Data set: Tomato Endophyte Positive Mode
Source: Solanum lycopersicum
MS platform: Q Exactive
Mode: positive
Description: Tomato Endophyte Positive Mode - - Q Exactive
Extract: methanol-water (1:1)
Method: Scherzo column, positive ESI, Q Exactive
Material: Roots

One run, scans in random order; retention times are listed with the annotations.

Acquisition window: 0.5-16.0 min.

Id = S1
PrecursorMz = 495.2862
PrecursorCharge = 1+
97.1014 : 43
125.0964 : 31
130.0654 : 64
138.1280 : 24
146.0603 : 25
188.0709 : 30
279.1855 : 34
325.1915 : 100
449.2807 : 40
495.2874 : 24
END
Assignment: Ion C29H39N2O5+, likely [M+H]+ of C29H38N2O5; structure open. Elutes at 719 s.
Annotated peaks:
97.1014: C7H13+
125.0964: C8H13O+
130.0654: C9H8N+
138.1280: C9H16N+
146.0603: C9H8NO+
188.0709: C11H10NO2+
279.1855: C19H23N2+
325.1915: C20H25N2O2+
449.2807: C28H37N2O3+ (loss of CH2O2)
495.2874: C29H39N2O5+ precursor

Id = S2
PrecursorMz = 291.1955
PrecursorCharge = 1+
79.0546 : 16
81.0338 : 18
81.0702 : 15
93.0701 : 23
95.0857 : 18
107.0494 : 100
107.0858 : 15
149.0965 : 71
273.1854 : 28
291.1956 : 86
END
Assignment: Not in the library, but it fragments like FA 18:4 offset by +13.9793 = +O -H2. Likely C18H26O3, observed as [M+H]+. Likely change: CH2 oxidized to a carbonyl. The link is tentative. Elutes at 690 s.
Annotated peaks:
79.0546: C6H7+
81.0338: C5H5O+
81.0702: C6H9+
93.0701: C7H9+
95.0857: C7H11+
107.0494: C7H7O+
107.0858: C8H11+
149.0965: C10H13O+
273.1854: C18H25O2+ (loss of H2O)
291.1956: C18H27O3+ precursor

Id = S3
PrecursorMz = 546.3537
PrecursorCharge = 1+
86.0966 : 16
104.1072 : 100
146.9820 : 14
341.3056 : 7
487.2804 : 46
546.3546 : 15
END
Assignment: [M+Na]+ of LPC 18:0, C26H54NO7P; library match, given at the level the spectrum supports. Elutes at 711 s.
Annotated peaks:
86.0966: C5H12N+
104.1072: C5H14NO+
146.9820: C2H5NaO4P+
341.3056: C21H41O3+
487.2804: C23H45NaO7P+ (loss of C3H9N)
546.3546: C26H54NNaO7P+ precursor

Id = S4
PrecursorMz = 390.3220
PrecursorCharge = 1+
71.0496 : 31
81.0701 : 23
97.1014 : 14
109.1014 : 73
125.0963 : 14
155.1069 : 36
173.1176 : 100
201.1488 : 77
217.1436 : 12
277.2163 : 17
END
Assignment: Ion C21H44NO5+, likely [M+NH4]+ of C21H40O5; structure open. Elutes at 720 s.
Annotated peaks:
71.0496: C4H7O+
81.0701: C6H9+
97.1014: C7H13+
109.1014: C8H13+
125.0963: C8H13O+
155.1069: C9H15O2+
173.1176: C9H17O3+
201.1488: C11H21O3+
217.1436: C11H21O4+
277.2163: C18H29O2+

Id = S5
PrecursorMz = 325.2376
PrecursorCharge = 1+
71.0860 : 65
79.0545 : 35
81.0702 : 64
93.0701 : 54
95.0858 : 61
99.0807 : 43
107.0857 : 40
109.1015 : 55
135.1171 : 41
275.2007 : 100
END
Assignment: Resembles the [M+H]+ spectrum of FA 18:3;O (m/z 295.2268); the precursor differs by +CH2O. So [M+H]+ of C19H32O4. The formula is firmer than the structure. Elutes at 662 s.
Annotated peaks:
71.0860: C5H11+
79.0545: C6H7+
81.0702: C6H9+
93.0701: C7H9+
95.0858: C7H11+
99.0807: C6H11O+
107.0857: C8H11+
109.1015: C8H13+
135.1171: C10H15+

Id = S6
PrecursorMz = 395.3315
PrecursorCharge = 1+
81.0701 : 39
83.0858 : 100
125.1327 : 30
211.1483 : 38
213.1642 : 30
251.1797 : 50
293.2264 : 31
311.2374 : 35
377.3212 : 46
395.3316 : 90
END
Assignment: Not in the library, but it fragments like Ergosterol (CC(C)C(C)C=CC(C)C1CCC2C3=CC=C4CC(O)CCC4(C)C3CCC21C) offset by -2.0157 = -H2. Ion C28H43O+, neutral C28H42O. Probably two fewer hydrogens (one more ring or double bond); the site is not known. The scaffold is a hypothesis. Elutes at 750 s.
Annotated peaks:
81.0701: C6H9+
83.0858: C6H11+
125.1327: C9H17+
211.1483: C16H19+
213.1642: C16H21+
251.1797: C19H23+
293.2264: C22H29+
311.2374: C22H31O+ (loss of C6H12)
377.3212: C28H41+ (loss of H2O)
395.3316: C28H43O+ precursor

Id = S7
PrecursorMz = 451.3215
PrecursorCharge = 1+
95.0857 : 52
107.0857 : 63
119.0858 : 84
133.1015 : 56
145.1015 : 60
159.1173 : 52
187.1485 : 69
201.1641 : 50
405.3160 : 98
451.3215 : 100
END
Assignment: Ion formula C30H43O3+; adduct and structure open. Class: Prenol lipids. Elutes at 633 s.
Annotated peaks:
95.0857: C7H11+
107.0857: C8H11+
119.0858: C9H11+
133.1015: C10H13+
145.1015: C11H13+
159.1173: C12H15+
187.1485: C14H19+
201.1641: C15H21+
405.3160: C29H41O+ (loss of CH2O2)
451.3215: C30H43O3+ precursor

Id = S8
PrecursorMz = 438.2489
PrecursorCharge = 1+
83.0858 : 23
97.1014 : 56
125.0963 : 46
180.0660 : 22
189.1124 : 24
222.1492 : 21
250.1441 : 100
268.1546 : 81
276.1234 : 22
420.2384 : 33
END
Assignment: Ion C23H36NO7+, likely [M+H]+ of C23H35NO7; structure open. Elutes at 679 s.
Annotated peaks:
83.0858: C6H11+
97.1014: C7H13+
125.0963: C8H13O+
180.0660: C9H10NO3+
189.1124: C9H17O4+
222.1492: C13H20NO2+
250.1441: C14H20NO3+
268.1546: C14H22NO4+
276.1234: C15H18NO4+
420.2384: C23H34NO6+ (loss of H2O)

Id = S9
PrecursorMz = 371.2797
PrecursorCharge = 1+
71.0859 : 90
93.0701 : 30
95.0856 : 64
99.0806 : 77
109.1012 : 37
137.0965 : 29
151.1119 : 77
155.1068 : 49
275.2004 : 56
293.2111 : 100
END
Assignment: Ion C21H39O5+, likely [M+H]+ of C21H38O5; structure open. Elutes at 746 s.
Annotated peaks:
71.0859: C5H11+
93.0701: C7H9+
95.0856: C7H11+
99.0806: C6H11O+
109.1012: C8H13+
137.0965: C9H13O+
151.1119: C10H15O+
155.1068: C9H15O2+
275.2004: C18H27O2+ (loss of C3H12O3)
293.2111: C18H29O3+ (loss of C3H10O2)

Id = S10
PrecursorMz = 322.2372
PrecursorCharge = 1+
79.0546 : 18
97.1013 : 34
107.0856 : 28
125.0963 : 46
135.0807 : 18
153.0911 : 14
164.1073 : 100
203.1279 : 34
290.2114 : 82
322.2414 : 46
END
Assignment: Best formula C19H31NO3 as [M+H]+; not identified further. Elutes at 780 s.
Annotated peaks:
79.0546: C6H7+
97.1013: C7H13+
107.0856: C8H11+
125.0963: C8H13O+
135.0807: C9H11O+
153.0911: C9H13O2+
164.1073: C10H14NO+
290.2114: C18H28NO2+ (loss of CH4O)
322.2414: C19H32NO3+ precursor

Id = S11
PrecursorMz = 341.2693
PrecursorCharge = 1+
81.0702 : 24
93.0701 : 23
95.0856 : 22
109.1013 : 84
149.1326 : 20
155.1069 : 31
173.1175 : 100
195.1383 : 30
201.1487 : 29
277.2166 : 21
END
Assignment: Ion C20H37O4+, likely [M+H]+ of C20H36O4; structure open. Elutes at 747 s.
Annotated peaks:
81.0702: C6H9+
93.0701: C7H9+
95.0856: C7H11+
109.1013: C8H13+
149.1326: C11H17+
155.1069: C9H15O2+
173.1175: C9H17O3+
195.1383: C12H19O2+
201.1487: C11H21O3+
277.2166: C18H29O2+ (loss of C2H8O2)

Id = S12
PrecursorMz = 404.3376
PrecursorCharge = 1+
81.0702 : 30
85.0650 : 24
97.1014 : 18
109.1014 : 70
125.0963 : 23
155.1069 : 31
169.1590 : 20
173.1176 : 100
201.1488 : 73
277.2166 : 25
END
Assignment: Ion C22H46NO5+, likely [M+NH4]+ of C22H42O5; structure open. Elutes at 745 s.
Annotated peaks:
81.0702: C6H9+
85.0650: C5H9O+
97.1014: C7H13+
109.1014: C8H13+
125.0963: C8H13O+
155.1069: C9H15O2+
169.1590: C11H21O+
173.1176: C9H17O3+
201.1488: C11H21O3+

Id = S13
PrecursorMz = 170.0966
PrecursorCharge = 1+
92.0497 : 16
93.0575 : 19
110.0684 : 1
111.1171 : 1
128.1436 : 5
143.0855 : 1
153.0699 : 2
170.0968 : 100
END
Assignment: Ion formula C12H12N+; adduct and structure open. Elutes at 703 s.
Annotated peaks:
92.0497: C6H6N+ (loss of C6H6)
93.0575: C6H7N+•
153.0699: C12H9+ (loss of NH3)
170.0968: C12H12N+ precursor

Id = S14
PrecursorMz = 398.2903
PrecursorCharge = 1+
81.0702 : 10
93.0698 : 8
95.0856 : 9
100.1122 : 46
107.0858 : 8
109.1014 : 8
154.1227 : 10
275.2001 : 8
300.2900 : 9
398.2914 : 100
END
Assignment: Tentative composition C22H40NO5+. This ion alone may not settle the call. Elutes at 735 s.
Annotated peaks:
81.0702: C6H9+
93.0698: C7H9+
95.0856: C7H11+
100.1122: C6H14N+
107.0858: C8H11+
109.1014: C8H13+
154.1227: C9H16NO+
300.2900: C18H38NO2+ (loss of C4H2O3)
398.2914: C22H40NO5+ precursor

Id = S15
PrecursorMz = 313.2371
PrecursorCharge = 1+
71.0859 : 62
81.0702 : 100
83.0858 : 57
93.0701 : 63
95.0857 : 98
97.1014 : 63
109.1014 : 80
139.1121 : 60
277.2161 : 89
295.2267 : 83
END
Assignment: Level 3: related to the [M+H-H2O]+ ion of 8-hydroxy-8-(3-octyloxiran-2-yl)octanoic acid, CCCCCCCCC1OC1C(O)CCCCCCC(=O)O, with +O (+15.9949 Da). That gives C18H33O4+. The scaffold is a hypothesis. Elutes at 707 s.
Annotated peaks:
71.0859: C5H11+
81.0702: C6H9+
83.0858: C6H11+
93.0701: C7H9+
95.0857: C7H11+
97.1014: C7H13+
109.1014: C8H13+
139.1121: C9H15O+
277.2161: C18H29O2+ (loss of 2 H2O)
295.2267: C18H31O3+ (loss of H2O)

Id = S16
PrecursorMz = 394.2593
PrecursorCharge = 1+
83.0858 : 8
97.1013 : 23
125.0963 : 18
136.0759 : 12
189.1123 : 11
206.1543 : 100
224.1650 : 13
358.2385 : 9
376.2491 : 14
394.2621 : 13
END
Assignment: Ion formula C22H36NO5+; adduct and structure open. Elutes at 717 s.
Annotated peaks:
83.0858: C6H11+
97.1013: C7H13+
125.0963: C8H13O+
136.0759: C8H10NO+
189.1123: C9H17O4+
206.1543: C13H20NO+
224.1650: C13H22NO2+
358.2385: C22H32NO3+ (loss of 2 H2O)
376.2491: C22H34NO4+ (loss of H2O)
394.2621: C22H36NO5+ precursor

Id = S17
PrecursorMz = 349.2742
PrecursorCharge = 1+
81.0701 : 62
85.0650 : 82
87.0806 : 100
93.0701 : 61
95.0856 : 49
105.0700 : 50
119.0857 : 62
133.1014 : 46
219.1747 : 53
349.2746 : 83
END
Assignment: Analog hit: 14-(hydroxymethyl)-5,9-dimethyltetracyclo[11.2.1.0,.0,]hexadecan-5-ol | CC1(O)CCCC2(C)C1CCC13CC(CO)C(CCC12)C3 | [M+H]+ | delta +56.0262 | +C3H4O. So [M+H]+ of C22H36O3. Treat the relationship as a lead only. Elutes at 783 s.
Annotated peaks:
81.0701: C6H9+
85.0650: C5H9O+
93.0701: C7H9+
95.0856: C7H11+
105.0700: C8H9+
119.0857: C9H11+
133.1014: C10H13+
219.1747: C15H23O+
349.2746: C22H37O3+ precursor

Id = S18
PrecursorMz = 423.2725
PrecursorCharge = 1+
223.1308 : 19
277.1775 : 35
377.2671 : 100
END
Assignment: Ion formula C22H40NaO6+; adduct and structure open. Elutes at 767 s.
Annotated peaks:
223.1308: C11H20NaO3+
277.1775: C15H26NaO3+
377.2671: C21H38NaO4+ (loss of CH2O2)

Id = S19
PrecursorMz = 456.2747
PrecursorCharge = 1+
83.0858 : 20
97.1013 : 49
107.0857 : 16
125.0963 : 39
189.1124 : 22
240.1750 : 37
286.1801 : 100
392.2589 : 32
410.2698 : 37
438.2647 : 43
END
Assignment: Ion formula C27H38NO5+; adduct and structure open. Elutes at 771 s.
Annotated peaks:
83.0858: C6H11+
97.1013: C7H13+
107.0857: C8H11+
125.0963: C8H13O+
189.1124: C9H17O4+
240.1750: C17H22N+
286.1801: C18H24NO2+
392.2589: C26H34NO2+ (loss of CH2O2 + H2O)
410.2698: C26H36NO3+ (loss of CH2O2)
438.2647: C27H36NO4+ (loss of H2O)

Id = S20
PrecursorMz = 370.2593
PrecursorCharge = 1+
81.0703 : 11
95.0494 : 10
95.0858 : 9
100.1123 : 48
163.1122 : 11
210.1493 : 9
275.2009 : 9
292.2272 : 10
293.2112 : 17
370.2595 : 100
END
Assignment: Ion formula C20H36NO5+; adduct and structure open. Elutes at 649 s.
Annotated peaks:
81.0703: C6H9+
95.0494: C6H7O+
95.0858: C7H11+
100.1123: C6H14N+
163.1122: C11H15O+
210.1493: C12H20NO2+
275.2009: C18H27O2+ (loss of C2H9NO3)
292.2272: C18H30NO2+ (loss of C2H6O3)
293.2112: C18H29O3+ (loss of C2H7NO2)
370.2595: C20H36NO5+ precursor
